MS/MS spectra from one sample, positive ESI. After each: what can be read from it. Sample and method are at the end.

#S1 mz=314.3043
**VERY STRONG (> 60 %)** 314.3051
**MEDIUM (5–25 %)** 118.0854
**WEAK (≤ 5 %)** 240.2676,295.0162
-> Composition C19H40NO2+; not identified further. Confidence 1.00. Observed at 536 s.
Peaks: 118.0854 C5H12NO2+ | 240.2676 C16H34N+ (loss of C3H6O2) | 314.3051 precursor

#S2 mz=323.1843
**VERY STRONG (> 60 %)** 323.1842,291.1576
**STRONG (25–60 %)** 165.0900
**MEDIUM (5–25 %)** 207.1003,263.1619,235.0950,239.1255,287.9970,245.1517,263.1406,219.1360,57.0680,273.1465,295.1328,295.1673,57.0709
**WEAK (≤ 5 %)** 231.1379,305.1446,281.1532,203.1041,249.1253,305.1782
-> C18H27O5+; most likely C18H26O5 as [M+H]+. No structure assigned. Confidence 0.90. Observed at 537 s.
Peaks: 165.0900 C10H13O2+ | 207.1003 C12H15O3+ | 219.1360 C14H19O2+ | 235.0950 C13H15O4+ (loss of C5H12O) | 239.1255 C13H19O4+ (loss of C5H8O) | 245.1517 C16H21O2+ (loss of C2H6O3) | 263.1619 C16H23O3+ (loss of C2H4O2) | 273.1465 C17H21O3+ (loss of CH6O2) | 291.1576 C17H23O4+ (loss of CH4O) | 323.1842 precursor

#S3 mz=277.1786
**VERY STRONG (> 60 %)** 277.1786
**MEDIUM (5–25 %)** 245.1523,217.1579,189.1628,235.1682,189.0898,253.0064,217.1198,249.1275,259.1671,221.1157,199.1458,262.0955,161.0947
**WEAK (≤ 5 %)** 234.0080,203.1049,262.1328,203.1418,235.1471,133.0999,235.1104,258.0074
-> Composition C17H25O3+; not identified further. Confidence 0.99. Observed at 540 s.
Peaks: 133.0999 C10H13+ | 161.0947 C11H13O+ | 189.0898 C12H13O2+ (loss of C5H12O) | 189.1628 C14H21+ (loss of C3H4O3) | 199.1458 C15H19+ (loss of C2H6O3) | 203.1049 C13H15O2+ (loss of C4H10O) | 203.1418 C14H19O+ (loss of C3H6O2) | 217.1579 C15H21O+ (loss of C2H4O2) | 221.1157 C13H17O3+ (loss of C4H8) | 235.1682 C15H23O2+ (loss of C2H2O) | 245.1523 C16H21O2+ (loss of CH4O) | 259.1671 C17H23O2+ (loss of H2O) | 277.1786 precursor

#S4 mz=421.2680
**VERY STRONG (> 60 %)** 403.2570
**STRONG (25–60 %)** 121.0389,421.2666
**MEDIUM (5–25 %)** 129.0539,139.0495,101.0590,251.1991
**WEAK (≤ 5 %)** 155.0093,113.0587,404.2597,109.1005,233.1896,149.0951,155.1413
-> The ion is best explained as C23H37N2O5+. Observed at 541 s.
Peaks: 101.0590 C5H9O2+ | 121.0389 C6H5N2O+ | 129.0539 C6H9O3+ | 139.0495 C6H7N2O2+ | 251.1991 C16H27O2+ | 403.2570 C23H35N2O4+ (loss of H2O) | 421.2666 precursor

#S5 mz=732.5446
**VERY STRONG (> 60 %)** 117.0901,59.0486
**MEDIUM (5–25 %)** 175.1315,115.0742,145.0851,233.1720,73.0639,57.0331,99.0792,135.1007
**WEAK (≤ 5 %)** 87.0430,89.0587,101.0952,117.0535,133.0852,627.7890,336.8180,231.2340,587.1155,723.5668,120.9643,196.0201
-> C36H74O13, seen as [M+NH4]+; assigned to PPG (12), CC(O)COC(C)COC(C)COC(C)COC(C)COC(C)COC(C)COC(C)COC(C)COC(C)COC(C)COC(C)CO. Class: Organooxygen compounds. Confidence 0.92. Observed at 543 s.
Peaks: 57.0331 C3H5O+ | 59.0486 C3H7O+ | 73.0639 C4H9O+ | 87.0430 C4H7O2+ | 99.0792 C6H11O+ | 115.0742 C6H11O2+ | 117.0901 C6H13O2+ | 135.1007 C6H15O3+ | 145.0851 C7H13O3+ | 175.1315 C9H19O3+
Structure candidates for C36H74O13 [M+NH4]+, most likely first: PPG (12), CC(O)COC(C)COC(C)COC(C)COC(C)COC(C)COC(C)COC(C)COC(C)COC(C)COC(C)COC(C)CO: 92% | not listed: 8%

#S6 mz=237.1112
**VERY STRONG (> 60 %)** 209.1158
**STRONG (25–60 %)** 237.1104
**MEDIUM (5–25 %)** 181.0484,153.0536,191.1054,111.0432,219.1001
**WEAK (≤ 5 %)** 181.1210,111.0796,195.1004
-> Composition C13H17O4+; not identified further. Confidence 0.99. Observed at 545 s.
Peaks: 111.0432 C6H7O2+ | 153.0536 C8H9O3+ (loss of C5H8O) | 181.0484 C9H9O4+ (loss of C4H8) | 191.1054 C12H15O2+ (loss of CH2O2) | 209.1158 C12H17O3+ (loss of CO) | 219.1001 C13H15O3+ (loss of H2O) | 237.1104 precursor

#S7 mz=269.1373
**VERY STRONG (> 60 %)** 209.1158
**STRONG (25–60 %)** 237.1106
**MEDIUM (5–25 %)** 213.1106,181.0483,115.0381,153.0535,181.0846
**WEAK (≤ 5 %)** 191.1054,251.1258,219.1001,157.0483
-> Composition C14H21O5+; not identified further. Confidence 1.00. Observed at 545 s.
Peaks: 115.0381 C5H7O3+ | 153.0535 C8H9O3+ | 181.0483 C9H9O4+ (loss of C5H12O) | 181.0846 C10H13O3+ (loss of C4H8O2) | 209.1158 C12H17O3+ (loss of C2H4O2) | 213.1106 C11H17O4+ (loss of C3H4O) | 237.1106 C13H17O4+ (loss of CH4O)

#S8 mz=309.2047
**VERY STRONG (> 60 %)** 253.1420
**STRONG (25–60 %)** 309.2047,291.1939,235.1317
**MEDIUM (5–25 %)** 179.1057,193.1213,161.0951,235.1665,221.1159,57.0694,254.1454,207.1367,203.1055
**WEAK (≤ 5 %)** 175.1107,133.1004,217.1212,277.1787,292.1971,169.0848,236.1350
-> Composition C18H29O4+; not identified further. Confidence 0.98. Observed at 548 s.
Peaks: 57.0694 C4H9+ | 161.0951 C11H13O+ | 175.1107 C12H15O+ | 179.1057 C11H15O2+ | 193.1213 C12H17O2+ | 207.1367 C13H19O2+ | 221.1159 C13H17O3+ (loss of C5H12O) | 235.1317 C14H19O3+ (loss of C4H10O) | 253.1420 C14H21O4+ (loss of C4H8) | 291.1939 C18H27O3+ (loss of H2O) | 309.2047 precursor

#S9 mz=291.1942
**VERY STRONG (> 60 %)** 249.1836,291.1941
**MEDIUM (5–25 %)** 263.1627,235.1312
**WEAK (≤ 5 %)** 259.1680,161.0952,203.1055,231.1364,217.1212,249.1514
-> Composition C18H27O3+; not identified further. Confidence 1.00. Observed at 548 s.
Peaks: 235.1312 C14H19O3+ (loss of C4H8) | 249.1836 C16H25O2+ (loss of C2H2O) | 259.1680 C17H23O2+ (loss of CH4O) | 263.1627 C16H23O3+ (loss of C2H4) | 291.1941 precursor

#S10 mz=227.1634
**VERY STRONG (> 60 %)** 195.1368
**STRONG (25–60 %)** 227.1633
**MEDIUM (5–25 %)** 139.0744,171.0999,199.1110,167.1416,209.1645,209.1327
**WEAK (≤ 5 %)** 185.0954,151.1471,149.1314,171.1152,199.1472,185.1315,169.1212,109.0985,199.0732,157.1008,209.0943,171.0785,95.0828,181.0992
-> C13H23O3+; most likely C13H22O3 as [M+H]+. No structure assigned. Confidence 0.95. Observed at 553 s.
Peaks: 139.0744 C8H11O2+ (loss of C5H12O) | 149.1314 C11H17+ (loss of C2H6O3) | 151.1471 C11H19+ (loss of C2H4O3) | 167.1416 C11H19O+ (loss of C2H4O2) | 171.0999 C9H15O3+ (loss of C4H8) | 195.1368 C12H19O2+ (loss of CH4O) | 227.1633 precursor
Structure candidates for C13H22O3 [M+H]+, most likely first: Methyl dihydrojasmonate, CCCCCC1C(=O)CCC1CC(=O)OC: 6% | not listed: 94%

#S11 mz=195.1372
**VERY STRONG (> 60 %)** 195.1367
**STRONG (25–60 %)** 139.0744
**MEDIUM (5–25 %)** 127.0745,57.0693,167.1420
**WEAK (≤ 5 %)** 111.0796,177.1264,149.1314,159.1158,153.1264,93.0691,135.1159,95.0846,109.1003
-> Composition C12H19O2+; not identified further. Confidence 1.00. Observed at 554 s.
Peaks: 57.0693 C4H9+ | 111.0796 C7H11O+ (loss of C5H8O) | 127.0745 C7H11O2+ (loss of C5H8) | 139.0744 C8H11O2+ (loss of C4H8) | 149.1314 C11H17+ (loss of CH2O2) | 159.1158 C12H15+ (loss of 2 H2O) | 167.1420 C11H19O+ (loss of CO) | 177.1264 C12H17O+ (loss of H2O) | 195.1367 precursor

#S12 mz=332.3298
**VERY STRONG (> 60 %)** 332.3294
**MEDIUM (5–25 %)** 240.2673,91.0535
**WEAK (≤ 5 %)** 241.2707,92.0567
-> Benzyl-dimethyl-tetradecylammonium, CCCCCCCCCCCCCC[N+](C)(C)Cc1ccccc1 or a close isomer (C23H42N, [M]+). Class: Benzene and substituted derivatives. Confidence 0.97. Observed at 555 s.
Peaks: 91.0535 C7H7+ | 240.2673 C16H34N+ (loss of C7H8) | 332.3294 precursor
Structure candidates for C23H42N [M]+, most likely first: Benzyl-dimethyl-tetradecylammonium, CCCCCCCCCCCCCC[N+](C)(C)Cc1ccccc1: 97% | not listed: 3%

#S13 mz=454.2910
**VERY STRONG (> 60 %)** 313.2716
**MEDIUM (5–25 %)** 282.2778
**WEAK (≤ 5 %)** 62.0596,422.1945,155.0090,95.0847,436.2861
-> Fragments are those of a lysophosphatidylethanolamine. Mass fits LPE 16:0, C21H44NO7P, as [M+H]+. Observed at 555 s.
Peaks: 62.0596 C2H8NO+ | 282.2778 C18H36NO+ | 313.2716 C19H37O3+

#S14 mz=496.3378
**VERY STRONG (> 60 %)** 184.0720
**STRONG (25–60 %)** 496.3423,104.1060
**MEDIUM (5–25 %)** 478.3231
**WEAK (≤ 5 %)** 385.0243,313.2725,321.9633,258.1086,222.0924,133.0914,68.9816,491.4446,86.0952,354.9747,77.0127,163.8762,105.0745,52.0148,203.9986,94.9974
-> LPC 16:0, C24H50NO7P, [M+H]+; lysophosphatidylcholine by its class-specific fragments. Observed at 558 s.
Peaks: 104.1060 C5H14NO+ | 184.0720 C5H15NO4P+ | 496.3423 precursor

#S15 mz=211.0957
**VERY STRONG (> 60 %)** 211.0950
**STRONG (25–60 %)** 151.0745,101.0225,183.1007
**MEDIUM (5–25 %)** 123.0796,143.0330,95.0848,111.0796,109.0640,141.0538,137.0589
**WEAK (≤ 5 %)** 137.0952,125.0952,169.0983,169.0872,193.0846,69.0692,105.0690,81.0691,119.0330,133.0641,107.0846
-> Composition C11H15O4+; not identified further. Confidence 1.00. Observed at 563 s.
Peaks: 69.0692 C5H9+ | 95.0848 C7H11+ | 101.0225 C4H5O3+ | 105.0690 C8H9+ | 109.0640 C7H9O+ | 111.0796 C7H11O+ | 123.0796 C8H11O+ (loss of C3H4O3) | 125.0952 C8H13O+ (loss of C3H2O3) | 137.0589 C8H9O2+ (loss of C3H6O2) | 137.0952 C9H13O+ (loss of C2H2O3) | 141.0538 C7H9O3+ (loss of C4H6O) | 143.0330 C6H7O4+ (loss of C5H8) | 151.0745 C9H11O2+ (loss of C2H4O2) | 183.1007 C10H15O3+ (loss of CO) | 193.0846 C11H13O3+ (loss of H2O) | 211.0950 precursor

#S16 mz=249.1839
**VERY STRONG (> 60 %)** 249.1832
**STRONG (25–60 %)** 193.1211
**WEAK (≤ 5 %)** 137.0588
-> C16H25O2+; most likely C16H24O2 as [M+H]+. No structure assigned. Confidence 0.92. Observed at 564 s.
Peaks: 193.1211 C12H17O2+ (loss of C4H8) | 249.1832 precursor
Structure candidates for C16H24O2 [M+H]+, most likely first: 3',5'-Bis(tert-butyl)-4'-hydroxyacetophenone, CC(=O)c1cc(C(C)(C)C)c(O)c(C(C)(C)C)c1: 15% | 2,2,4,5-tetramethyl-8-propyl-3,4-dihydrochromen-7-ol, CCCc1c(O)cc(C)c2c1OC(C)(C)CC2C: 6% | not listed: 79%

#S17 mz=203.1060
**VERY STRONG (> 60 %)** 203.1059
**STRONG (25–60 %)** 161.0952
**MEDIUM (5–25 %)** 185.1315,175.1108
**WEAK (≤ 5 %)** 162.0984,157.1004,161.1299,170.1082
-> Composition C13H15O2+; not identified further. Confidence 1.00. Observed at 566 s.
Peaks: 161.0952 C11H13O+ (loss of C2H2O) | 175.1108 C12H15O+ (loss of CO) | 203.1059 precursor

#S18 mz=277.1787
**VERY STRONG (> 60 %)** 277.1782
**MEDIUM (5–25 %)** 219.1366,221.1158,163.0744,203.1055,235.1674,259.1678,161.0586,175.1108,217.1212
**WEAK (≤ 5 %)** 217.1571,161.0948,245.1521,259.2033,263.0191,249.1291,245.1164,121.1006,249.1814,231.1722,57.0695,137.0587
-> Composition C17H25O3+; not identified further. Confidence 1.00. Observed at 566 s.
Peaks: 57.0695 C4H9+ | 121.1006 C9H13+ | 137.0587 C8H9O2+ | 161.0586 C10H9O2+ | 161.0948 C11H13O+ | 163.0744 C10H11O2+ | 175.1108 C12H15O+ | 203.1055 C13H15O2+ (loss of C4H10O) | 217.1212 C14H17O2+ (loss of C3H8O) | 217.1571 C15H21O+ (loss of C2H4O2) | 219.1366 C14H19O2+ (loss of C3H6O) | 221.1158 C13H17O3+ (loss of C4H8) | 231.1722 C16H23O+ (loss of CH2O2) | 235.1674 C15H23O2+ (loss of C2H2O) | 245.1521 C16H21O2+ (loss of CH4O) | 259.1678 C17H23O2+ (loss of H2O) | 277.1782 precursor

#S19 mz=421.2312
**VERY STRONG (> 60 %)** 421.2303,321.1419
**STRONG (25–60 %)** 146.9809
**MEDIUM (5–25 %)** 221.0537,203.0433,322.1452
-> C18H39NaO7P+; most likely C18H39O7P as [M+Na]+. No structure assigned. Confidence 1.00. Observed at 574 s.
Peaks: 146.9809 C2H5NaO4P+ | 203.0433 C6H13NaO4P+ | 221.0537 C6H15NaO5P+ | 321.1419 C12H27NaO6P+ | 421.2303 precursor
Structure candidates for C18H39O7P [M+Na]+, most likely first: Tri(butoxyethyl)phosphate, CCCCOCCOP(=O)(OCCOCCCC)OCCOCCCC: 17% | not listed: 83%

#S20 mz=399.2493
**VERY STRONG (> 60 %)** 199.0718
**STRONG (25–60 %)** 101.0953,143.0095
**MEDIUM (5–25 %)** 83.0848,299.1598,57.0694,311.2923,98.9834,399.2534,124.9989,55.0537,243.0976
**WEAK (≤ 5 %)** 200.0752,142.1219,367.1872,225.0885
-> Tri(butoxyethyl)phosphate, C18H39O7P, [M+H]+, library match (level 2). SMILES CCCCOCCOP(=O)(OCCOCCCC)OCCOCCCC. Class: Organic acids and derivatives / Organic phosphoric acids and derivatives. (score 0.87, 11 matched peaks). Observed at 576 s.
Peaks: 57.0694 C4H9+ | 83.0848 C6H11+ | 98.9834 H4O4P+ | 101.0953 C6H13O+ | 124.9989 C2H6O4P+ | 143.0095 C2H8O5P+ | 199.0718 C6H16O5P+ | 243.0976 C8H20O6P+ | 299.1598 C12H28O6P+

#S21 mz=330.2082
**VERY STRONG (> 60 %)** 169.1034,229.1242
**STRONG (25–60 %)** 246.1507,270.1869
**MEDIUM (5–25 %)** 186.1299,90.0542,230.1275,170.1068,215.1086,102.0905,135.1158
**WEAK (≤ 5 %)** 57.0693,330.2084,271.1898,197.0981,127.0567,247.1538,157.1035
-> C17H32NO3S+; most likely C17H31NO3S as [M+H]+. No structure assigned. Confidence 0.92. Observed at 577 s.
Peaks: 57.0693 C4H9+ | 90.0542 C3H8NO2+ | 102.0905 C5H12NO+ | 135.1158 C10H15+ | 169.1034 C10H17S+ | 186.1299 C10H20NS+ | 215.1086 C11H19O2S+ | 229.1242 C12H21O2S+ | 246.1507 C12H24NO2S+ (loss of C5H8O) | 270.1869 C15H28NOS+ (loss of C2H4O2) | 330.2084 precursor

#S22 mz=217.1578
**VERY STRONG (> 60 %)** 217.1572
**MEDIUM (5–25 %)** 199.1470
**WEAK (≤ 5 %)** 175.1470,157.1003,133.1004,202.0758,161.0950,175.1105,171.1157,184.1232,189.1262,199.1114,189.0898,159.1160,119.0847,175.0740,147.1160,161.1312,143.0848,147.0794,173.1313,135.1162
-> Composition C15H21O+; not identified further. Confidence 1.00. Observed at 579 s.
Peaks: 119.0847 C9H11+ (loss of C6H10O) | 133.1004 C10H13+ (loss of C5H8O) | 135.1162 C10H15+ (loss of C5H6O) | 143.0848 C11H11+ (loss of C4H10O) | 147.0794 C10H11O+ (loss of C5H10) | 147.1160 C11H15+ (loss of C4H6O) | 157.1003 C12H13+ (loss of C3H8O) | 159.1160 C12H15+ (loss of C3H6O) | 161.0950 C11H13O+ (loss of C4H8) | 161.1312 C12H17+ (loss of C3H4O) | 171.1157 C13H15+ (loss of C2H6O) | 173.1313 C13H17+ (loss of C2H4O) | 175.1105 C12H15O+ (loss of C3H6) | 175.1470 C13H19+ (loss of C2H2O) | 184.1232 C14H16+• | 189.1262 C13H17O+ (loss of C2H4) | 199.1470 C15H19+ (loss of H2O) | 217.1572 precursor

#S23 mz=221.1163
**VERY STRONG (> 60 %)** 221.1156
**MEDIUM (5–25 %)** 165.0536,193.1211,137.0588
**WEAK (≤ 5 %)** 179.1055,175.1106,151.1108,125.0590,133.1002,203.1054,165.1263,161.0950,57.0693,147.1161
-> Composition C13H17O3+; not identified further. Confidence 1.00. Observed at 581 s.
Peaks: 125.0590 C7H9O2+ (loss of C6H8O) | 133.1002 C10H13+ (loss of C3H4O3) | 137.0588 C8H9O2+ (loss of C5H8O) | 151.1108 C10H15O+ (loss of C3H2O2) | 165.0536 C9H9O3+ (loss of C4H8) | 175.1106 C12H15O+ (loss of CH2O2) | 179.1055 C11H15O2+ (loss of C2H2O) | 193.1211 C12H17O2+ (loss of CO) | 203.1054 C13H15O2+ (loss of H2O) | 221.1156 precursor

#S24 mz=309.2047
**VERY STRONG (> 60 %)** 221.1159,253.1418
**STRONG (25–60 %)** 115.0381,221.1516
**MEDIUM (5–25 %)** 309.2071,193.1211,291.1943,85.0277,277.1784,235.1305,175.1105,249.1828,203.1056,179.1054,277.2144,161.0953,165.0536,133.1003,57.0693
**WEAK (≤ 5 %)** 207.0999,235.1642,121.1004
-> Composition C18H29O4+; not identified further. Confidence 0.99. Observed at 582 s.
Peaks: 57.0693 C4H9+ | 85.0277 C4H5O2+ | 115.0381 C5H7O3+ | 133.1003 C10H13+ | 161.0953 C11H13O+ | 165.0536 C9H9O3+ | 175.1105 C12H15O+ | 179.1054 C11H15O2+ | 193.1211 C12H17O2+ | 207.0999 C12H15O3+ | 221.1159 C13H17O3+ (loss of C5H12O) | 221.1516 C14H21O2+ (loss of C4H8O2) | 235.1305 C14H19O3+ (loss of C4H10O) | 249.1828 C16H25O2+ (loss of C2H4O2) | 253.1418 C14H21O4+ (loss of C4H8) | 277.1784 C17H25O3+ (loss of CH4O) | 291.1943 C18H27O3+ (loss of H2O) | 309.2071 precursor

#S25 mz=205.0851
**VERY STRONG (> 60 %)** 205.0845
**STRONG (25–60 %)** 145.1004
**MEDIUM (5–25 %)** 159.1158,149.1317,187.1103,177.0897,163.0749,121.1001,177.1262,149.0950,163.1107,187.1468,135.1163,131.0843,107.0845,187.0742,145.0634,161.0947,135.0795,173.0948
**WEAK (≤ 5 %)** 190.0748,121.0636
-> Composition C12H13O3+; not identified further. Confidence 0.99. Observed at 583 s.
Peaks: 107.0845 C8H11+ (loss of C4H2O3) | 121.0636 C8H9O+ (loss of C4H4O2) | 121.1001 C9H13+ (loss of C3O3) | 131.0843 C10H11+ (loss of C2H2O3) | 135.0795 C9H11O+ (loss of C3H2O2) | 145.0634 C10H9O+ (loss of C2H4O2) | 149.0950 C10H13O+ (loss of C2O2) | 161.0947 C11H13O+ (loss of CO2) | 163.0749 C10H11O2+ (loss of C2H2O) | 177.0897 C11H13O2+ (loss of CO) | 187.0742 C12H11O2+ (loss of H2O) | 205.0845 precursor

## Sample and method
Source given for the study: environmental samples
MS platform: LTQ Orbitrap Elite
Study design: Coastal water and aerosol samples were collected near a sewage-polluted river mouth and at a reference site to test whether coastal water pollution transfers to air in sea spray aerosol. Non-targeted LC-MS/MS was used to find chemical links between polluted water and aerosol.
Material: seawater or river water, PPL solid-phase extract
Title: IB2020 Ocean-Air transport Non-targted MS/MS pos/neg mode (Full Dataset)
